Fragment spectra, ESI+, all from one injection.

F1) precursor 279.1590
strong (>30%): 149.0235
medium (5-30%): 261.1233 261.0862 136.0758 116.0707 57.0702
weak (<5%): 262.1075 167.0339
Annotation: Ion C16H23O4+, likely [M+H]+ of C16H22O4; structure open. Class: Benzene and substituted derivatives. Eluted at 6.9 min.
Annotated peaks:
  57.0702: C4H9+
  149.0235: C8H5O3+
Candidates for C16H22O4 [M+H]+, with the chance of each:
  Dibutyl phthalate, CCCCOC(=O)c1ccccc1C(=O)OCCCC: 32%
  Octyl hydrogen phthalate, CCCCCCCCOC(=O)c1ccccc1C(=O)O: 7%
  Diisobutyl phthalate, CC(C)COC(=O)c1ccccc1C(=O)OCC(C)C: 6%
  Butyl isobutyl phthalate, CCCCOC(=O)c1ccccc1C(=O)OCC(C)C: 3%
  not listed: 52%

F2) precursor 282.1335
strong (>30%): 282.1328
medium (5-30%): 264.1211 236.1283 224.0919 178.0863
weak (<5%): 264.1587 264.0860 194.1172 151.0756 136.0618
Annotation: Ion C14H20NO5+, likely [M+H]+ of C14H19NO5; structure open. Eluted at 6.8 min.
Annotated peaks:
  151.0756: C9H11O2+
  178.0863: C10H12NO2+
  194.1172: C11H16NO2+
  224.0919: C11H14NO4+
  236.1283: C13H18NO3+
  282.1328: precursor

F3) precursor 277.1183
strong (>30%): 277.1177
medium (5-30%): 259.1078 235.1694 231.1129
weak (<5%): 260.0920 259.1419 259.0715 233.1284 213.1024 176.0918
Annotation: Composition C14H17N2O4+; not identified further. Eluted at 6.9 min.
Annotated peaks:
  213.1024: C13H13N2O+
  231.1129: C13H15N2O2+
  233.1284: C13H17N2O2+
  259.1078: C14H15N2O3+
  260.0920: C14H14NO4+
  277.1177: precursor

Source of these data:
Source given for the study: environmental samples
Extract: PPL solid-phase extraction
Material: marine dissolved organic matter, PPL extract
Method: laboratory 24
Data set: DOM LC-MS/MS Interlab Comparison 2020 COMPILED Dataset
